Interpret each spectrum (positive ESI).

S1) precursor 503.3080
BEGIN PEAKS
87.045 <7> "C4H7O2+"
89.060 <100> "C4H9O2+ (*CCOCCO)"
131.069 <5>
133.087 <45> "C6H13O3+ (*CCOCCOCCO)"
177.112 <27> "C8H17O4+ (*CCOCCOCCOCCO)"
END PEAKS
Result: [M+H]+, C22H46O12, OCCOCCOCCOCCOCCOCCOCCOCCOCCOCCOCCO, undecaethylene glycol [level 2]. Belongs to Organic oxygen compounds > Organooxygen compounds. Observed at 8.7 min.

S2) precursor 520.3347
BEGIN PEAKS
87.043 <12> "C4H7O2+"
89.060 <100> "C4H9O2+"
93.070 <6>
107.049 <5>
131.069 <8> "C6H11O3+"
133.086 <73> "C6H13O3+"
175.096 <7> "C8H15O4+"
177.111 <30> "C8H17O4+"
211.062 <6>
265.167 <6>
267.173 <5>
315.078 <5>
356.187 <7>
503.306 <12> "C22H47O12+ loss of NH3"
END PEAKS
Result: Level 3: C22H46O12 | [M+NH4]+ | undecaethylene glycol or isomer | C(COCCOCCO)OCCOCCOCCOCCOCCOCCOCCOCCO. Belongs to Organic oxygen compounds / Organooxygen compounds. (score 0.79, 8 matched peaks). Observed at 8.8 min.

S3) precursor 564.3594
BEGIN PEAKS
87.042 <4>
89.060 <100> "C4H9O2+"
133.086 <60> "C6H13O3+"
177.112 <35> "C8H17O4+"
223.153 <5>
547.330 <11> "C24H51O13+ loss of NH3"
END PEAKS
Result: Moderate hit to dodecaethylene glycol, C(COCCOCCOCCOCCOCCOCCOCCOCCOCCO)OCCOCCO; C24H50O13 as [M+NH4]+. The formula is firmer than the structure. Belongs to Organic oxygen compounds / Organooxygen compounds. Observed at 9.1 min.

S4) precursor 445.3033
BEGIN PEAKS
74.059 <36> "C3H8NO+"
86.096 <11> "C5H12N+"
93.069 <12> "C7H9+"
185.166 <49> "C10H21N2O+"
187.144 <14> "C9H19N2O2+"
201.125 <7>
213.157 <25>
215.138 <12> "C10H19N2O3+"
233.149 <100> "C10H21N2O4+"
282.898 <7>
314.211 <15> "C20H28NO2+"
334.844 <6>
353.931 <9>
427.291 <12> "C21H39N4O5+ loss of H2O"
END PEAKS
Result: Ion C21H41N4O6+, likely [M+H]+ of C21H40N4O6; structure open. (p = 0.94). Observed at 9.5 min.

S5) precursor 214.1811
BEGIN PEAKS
69.068 <22>
73.029 <10> "C3H5O2+"
83.045 <14>
83.085 <21> "C6H11+"
85.063 <25>
95.087 <100> "C7H11+"
109.104 <10>
133.101 <9> "C10H13+ loss of C2H11NO2"
135.115 <33>
137.132 <15> "C10H17+ loss of C2H7NO2"
140.109 <11>
161.133 <25> "C12H17+ loss of 2 H2O + NH3"
END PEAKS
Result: The ion is C12H24NO2+. (p = 1.00). Observed at 12.5 min.

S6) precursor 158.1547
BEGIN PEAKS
57.069 <67> "C4H9+"
102.093 <69> "C5H12NO+ loss of C4H8"
116.108 <14> "C6H14NO+ loss of C3H6"
158.155 <100> "C9H20NO+ (precursor)"
END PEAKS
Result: Ion C9H20NO+, likely [M+H]+ of C9H19NO; structure open. (p = 0.96). Observed at 13.1 min.

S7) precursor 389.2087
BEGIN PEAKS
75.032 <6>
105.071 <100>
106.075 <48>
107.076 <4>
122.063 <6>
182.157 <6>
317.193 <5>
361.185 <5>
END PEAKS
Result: Unknown. Observed at 13.4 min.

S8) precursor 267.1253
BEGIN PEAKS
61.027 <8>
69.033 <27> "C4H5O+"
81.034 <9> "C5H5O+"
83.050 <9> "C5H7O+"
84.960 <12>
93.070 <13> "C7H9+"
105.069 <12> "C8H9+"
108.087 <6>
111.044 <20> "C6H7O2+"
121.066 <100> "C8H9O+"
128.114 <10>
129.056 <9>
177.023 <11>
192.935 <8>
END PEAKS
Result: The ion is C14H19O5+. (p = 1.00). Observed at 13.4 min.
Candidates for C14H20O6 [M+H-H2O]+, with the chance of each: Cc1ccc(C2OC(CO)C(O)C(C(O)CO)O2)cc1, p=0.06; Cc1ccc(C2OCC(O)C(C(O)C(O)CO)O2)cc1, p=0.06; none of these, p=0.88

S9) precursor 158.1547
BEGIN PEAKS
57.070 <100> "C4H9+"
71.084 <22>
88.952 <13>
117.933 <10>
130.123 <5> "C7H16NO+ loss of C2H4"
158.153 <67> "C9H20NO+ (precursor)"
END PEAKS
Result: The ion is C9H20NO+. (p = 0.99). Observed at 13.8 min.

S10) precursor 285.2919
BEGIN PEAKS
57.070 <9> "C4H9+"
71.084 <6>
84.961 <10>
86.096 <5> "C5H12N+"
88.073 <8>
100.078 <4>
174.954 <9>
183.175 <6> "C12H23O+"
207.116 <7>
239.200 <7>
240.233 <100> "C15H30NO+ loss of C2H7N"
285.292 <30> "C17H37N2O+ (precursor)"
END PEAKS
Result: Ion C17H37N2O+, likely [M+H]+ of C17H36N2O; structure open. (p = 0.96). Observed at 14.0 min.

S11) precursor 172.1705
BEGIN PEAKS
56.057 <7>
57.070 <100> "C4H9+"
60.044 <27> "C2H6NO+"
70.067 <7>
70.978 <7>
76.928 <8>
82.065 <20> "C5H8N+ loss of C5H14O"
84.957 <6>
172.170 <71> "C10H22NO+ (precursor)"
END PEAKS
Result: Ion C10H22NO+, likely [M+H]+ of C10H21NO; structure open. (p = 0.92). Observed at 14.0 min.
Candidates for C10H21NO [M+H]+, with the chance of each: WS-23, CNC(=O)C(C)(C(C)C)C(C)C, p=0.32; none of these, p=0.68

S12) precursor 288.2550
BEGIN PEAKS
57.069 <4> "C4H9+"
60.079 <5>
70.066 <6> "C4H8N+"
88.076 <100> "C4H10NO+"
95.085 <12> "C7H11+"
106.085 <26>
135.118 <4>
183.078 <6>
227.202 <59> "C14H27O2+ loss of C2H7NO"
270.242 <5> "C16H32NO2+ loss of H2O"
271.186 <6>
288.256 <8> "C16H34NO3+ (precursor)"
END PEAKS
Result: Lauryl diethanolamide, CCCCCCCCCCCC(=O)N(CCO)CCO or a close isomer (C16H33NO3, [M+H]+). Class: Fatty Acyls. (p = 0.93). Observed at 14.3 min.

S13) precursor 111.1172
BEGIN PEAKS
55.055 <100> "C4H7+ loss of C4H8"
62.989 <11>
68.962 <14>
69.070 <75> "C5H9+ loss of C3H6"
78.985 <25>
79.043 <5>
83.083 <10>
93.043 <18>
102.950 <7>
END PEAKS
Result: The ion is C8H15+. (p = 0.99). Observed at 14.4 min.

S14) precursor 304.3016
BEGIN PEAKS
58.065 <8> "C3H8N+"
91.054 <36> "C7H7+"
168.072 <2>
212.238 <26> "C14H30N+ loss of C7H8"
240.921 <2>
304.301 <100> "C21H38N+ (precursor)"
END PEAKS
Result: Benzododecinium, CCCCCCCCCCCC[N+](C)(C)Cc1ccccc1 or a close isomer (C21H38N, [M]+). Class: Benzene and substituted derivatives. (p = 0.96). Observed at 14.4 min.
Candidates for C21H38N [M]+, with the chance of each: Benzododecinium, CCCCCCCCCCCC[N+](C)(C)Cc1ccccc1, p=0.96; none of these, p=0.04

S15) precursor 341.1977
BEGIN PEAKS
71.050 <18> "C4H7O+"
83.049 <16> "C5H7O+"
101.060 <11> "C5H9O2+"
107.049 <9> "C7H7O+"
109.066 <6> "C7H9O+"
113.098 <6>
149.060 <78> "C9H9O2+"
162.982 <8>
163.114 <37>
175.007 <7>
267.124 <100> "C14H19O5+ loss of C4H10O"
277.139 <7>
323.187 <25> "C18H27O5+ loss of H2O"
323.220 <6>
END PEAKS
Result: Ion C18H29O6+, likely [M+H]+ of C18H28O6; structure open. Class: Benzene and substituted derivatives. (p = 0.96). Observed at 14.4 min.
Candidates for C18H28O6 [M+H]+, with the chance of each: CC(C)(C)c1cc(CCC(=O)OCC(CO)(CO)CO)ccc1O (in silico), p=0.21; none of these, p=0.79

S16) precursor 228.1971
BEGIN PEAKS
55.055 <65> "C4H7+"
57.070 <17> "C4H9+"
67.054 <23> "C5H7+"
69.069 <21> "C5H9+"
71.051 <19>
81.070 <36> "C6H9+"
83.087 <46> "C6H11+"
93.067 <14>
95.086 <97> "C7H11+"
97.101 <32> "C7H13+"
109.101 <100> "C8H13+"
111.083 <14>
123.116 <16> "C9H15+"
175.146 <35>
END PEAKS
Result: The ion is C13H26NO2+. (p = 1.00). Observed at 14.8 min.

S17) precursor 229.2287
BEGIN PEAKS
57.069 <37> "C4H9+"
74.097 <17> "C4H12N+"
88.980 <5>
95.086 <6> "C7H11+"
100.073 <9>
109.062 <5>
130.160 <100> "C8H20N+ loss of C5H9NO"
131.001 <7>
136.930 <4>
156.141 <10>
229.229 <7> "C13H29N2O+ (precursor)"
END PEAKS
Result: Ion C13H29N2O+, likely [M+H]+ of C13H28N2O; structure open. (p = 0.96). Observed at 15.0 min.
Candidates for C13H28N2O [M+H]+, with the chance of each: 1,1,3-tributylurea, CCCCNC(=O)N(CCCC)CCCC, p=0.28; none of these, p=0.72

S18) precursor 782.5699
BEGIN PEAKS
86.095 <18>
103.078 <5>
109.100 <4> "C8H13+"
135.114 <6>
146.983 <45> "C2H5NaO4P+"
155.083 <6>
174.029 <6> "C4H10NNaO3P+"
184.072 <26>
478.332 <6> "C24H49NO6P+"
577.521 <28>
599.503 <52>
723.494 <62> "C39H73NaO8P+ loss of C3H9N"
724.510 <5>
782.571 <100> "C42H82NNaO8P+ (precursor)"
END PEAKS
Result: Lipid PC 34:1 (C42H82NO8P, [M+Na]+); chains and positions are not fixed. (p = 0.92). Observed at 15.5 min.

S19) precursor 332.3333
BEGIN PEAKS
58.065 <6> "C3H8N+"
91.055 <19> "C7H7+"
231.229 <1>
240.270 <18> "C16H34N+ loss of C7H8"
332.333 <100> "C23H42N+ (precursor)"
END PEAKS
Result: Benzyl-dimethyl-tetradecylammonium, CCCCCCCCCCCCCC[N+](C)(C)Cc1ccccc1 or a close isomer (C23H42N, [M]+). Class: Benzene and substituted derivatives. (p = 0.96). Observed at 15.5 min.
Candidates for C23H42N [M]+, with the chance of each: Benzyl-dimethyl-tetradecylammonium, CCCCCCCCCCCCCC[N+](C)(C)Cc1ccccc1, p=0.96; none of these, p=0.04

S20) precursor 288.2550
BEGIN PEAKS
57.069 <8> "C4H9+"
88.076 <56> "C4H10NO+"
106.087 <100> "C4H12NO2+"
227.199 <26> "C14H27O2+ loss of C2H7NO"
233.092 <4>
END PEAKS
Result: Lauryl diethanolamide, CCCCCCCCCCCC(=O)N(CCO)CCO or a close isomer (C16H33NO3, [M+H]+). Class: Fatty Acyls. (p = 0.98). Observed at 15.6 min.

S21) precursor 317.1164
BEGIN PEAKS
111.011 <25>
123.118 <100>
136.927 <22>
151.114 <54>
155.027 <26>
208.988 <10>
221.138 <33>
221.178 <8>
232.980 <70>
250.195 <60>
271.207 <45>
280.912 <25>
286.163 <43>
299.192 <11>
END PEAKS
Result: No annotation. Observed at 15.8 min.

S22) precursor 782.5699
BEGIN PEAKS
86.063 <9>
86.096 <18> "C5H12N+"
146.982 <44> "C2H5NaO4P+"
184.076 <27> "C12H10NO+"
342.685 <7>
467.255 <6> "C23H41NaO6P+"
478.333 <8> "C24H49NO6P+"
479.325 <5> "C26H49NaO4P+"
489.285 <6>
577.518 <14>
599.504 <66>
723.494 <87> "C39H73NaO8P+ loss of C3H9N"
724.500 <7>
782.571 <100> "C42H82NNaO8P+ (precursor)"
END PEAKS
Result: Lipid PC 34:1 (C42H82NO8P, [M+Na]+); chains and positions are not fixed. (p = 0.91). Observed at 16.0 min.

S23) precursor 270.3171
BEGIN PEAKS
57.070 <100> "C4H9+"
71.086 <57> "C5H11+"
85.102 <29> "C6H13+"
95.084 <7>
111.117 <5> "C8H15+"
121.067 <7>
127.143 <5>
270.316 <67> "C18H40N+ (precursor)"
END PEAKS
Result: The ion is C18H40N+. Class: Organonitrogen compounds. (p = 1.00). Observed at 16.5 min.

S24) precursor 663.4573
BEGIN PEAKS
99.116 <5>
265.157 <6>
439.205 <8> "C26H32O4P+"
495.267 <76> "C30H40O4P+"
551.332 <100> "C34H48O4P+"
607.392 <78> "C38H56O4P+ loss of C4H8"
608.387 <5>
END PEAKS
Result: C42H63O4P, [M+H]+: Tris(2,4-di-tert-butylphenyl)phosphate or an isomer (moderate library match). CC(C)(C)c1ccc(OP(=O)(Oc2ccc(C(C)(C)C)cc2C(C)(C)C)Oc2ccc(C(C)(C)C)cc2C(C)(C)C)c(C(C)(C)C)c1. Compound class: Organic acids and derivatives > Organic phosphoric acids and derivatives. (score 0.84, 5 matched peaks). Observed at 16.5 min.

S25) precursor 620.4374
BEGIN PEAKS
57.070 <57> "C4H9+"
89.059 <83> "C4H9O2+"
117.096 <12>
133.087 <100> "C6H13O3+"
165.091 <12> "C10H13O2+"
167.105 <11>
177.112 <35> "C8H17O4+"
233.192 <26>
277.215 <51> "C18H29O2+"
321.241 <30> "C20H33O3+"
323.183 <14>
491.281 <17>
603.411 <43> "C32H59O10+ loss of NH3"
620.442 <31> "C32H62NO10+ (precursor)"
END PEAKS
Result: The ion is C32H62NO10+. (p = 1.00). Observed at 16.6 min.

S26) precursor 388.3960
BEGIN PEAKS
58.065 <2> "C3H8N+"
60.082 <4> "C3H10N+"
86.095 <7>
91.054 <15> "C7H7+"
176.980 <3>
207.033 <2>
267.164 <4>
295.196 <3>
296.200 <2>
296.331 <12> "C20H42N+ loss of C7H8"
297.192 <2>
299.186 <3>
315.271 <2>
388.395 <100> "C27H50N+ (precursor)"
END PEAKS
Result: The ion is C27H50N+. Class: Benzene and substituted derivatives. (p = 1.00). Observed at 16.7 min.

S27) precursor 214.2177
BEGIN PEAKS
57.071 <95> "C4H9+"
71.086 <26> "C5H11+"
83.081 <9>
84.959 <12>
85.101 <19> "C6H13+"
102.090 <8>
136.931 <8>
182.965 <11>
214.218 <100> "C13H28NO+ (precursor)"
END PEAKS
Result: The ion is C13H28NO+. (p = 1.00). Observed at 16.8 min.

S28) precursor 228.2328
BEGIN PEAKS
57.070 <12> "C4H9+"
60.044 <48> "C2H6NO+"
71.085 <7> "C5H11+"
85.102 <3> "C6H13+"
111.117 <3> "C8H15+"
228.233 <100> "C14H30NO+ (precursor)"
END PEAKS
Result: Ion C14H30NO+, likely [M+H]+ of C14H29NO; structure open. (p = 0.93). Observed at 16.8 min.
Candidates for C14H29NO [M+H]+, with the chance of each: N-dodecylacetamide, CCCCCCCCCCCCNC(C)=O, p=0.48; none of these, p=0.52

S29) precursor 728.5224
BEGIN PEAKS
71.085 <6> "C5H11+"
86.096 <21> "C5H12N+"
99.078 <6>
146.983 <100> "C2H5NaO4P+"
184.070 <6>
211.209 <7>
441.232 <5>
523.471 <39>
545.452 <41>
669.449 <59> "C35H67NaO8P+ loss of C3H9N"
670.452 <5>
728.520 <89> "C38H76NNaO8P+ (precursor)"
END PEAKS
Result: The ion is C38H76NNaO8P+. Class: Glycerophospholipids. (p = 0.96). Observed at 16.9 min.

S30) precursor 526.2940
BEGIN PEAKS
57.034 <7> "C3H5O+"
67.054 <8> "C5H7+"
74.096 <8> "C4H12N+"
79.055 <9> "C6H7+"
81.069 <18> "C6H9+"
89.057 <6>
93.070 <10> "C7H9+"
102.129 <6> "C6H16N+"
104.109 <11>
119.084 <11>
133.088 <13>
159.116 <6>
385.276 <100> "C25H37O3+"
481.516 <9>
END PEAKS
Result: LPE 22:6, C27H44NO7P, [M+H]+; lysophosphatidylethanolamine by its class-specific fragments. The chain is known only by its carbons and double bonds. Observed at 17.0 min.

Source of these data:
Organism: Mus musculus
Acquired on: 6545 Q-TOF LC/MS
Preparation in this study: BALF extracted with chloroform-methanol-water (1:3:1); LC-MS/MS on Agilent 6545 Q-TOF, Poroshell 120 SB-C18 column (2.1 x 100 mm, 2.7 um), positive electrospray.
Sample metadata: health: ARDS (acute respiratory distress syndrome); extract: chloroform-methanol-water (1:3:1); latitude and longitude as deposited: 40.00 N, 83.02 W; material: bronchoalveolar lavage fluid; treatment: LPS, no vesicle treatment
Project: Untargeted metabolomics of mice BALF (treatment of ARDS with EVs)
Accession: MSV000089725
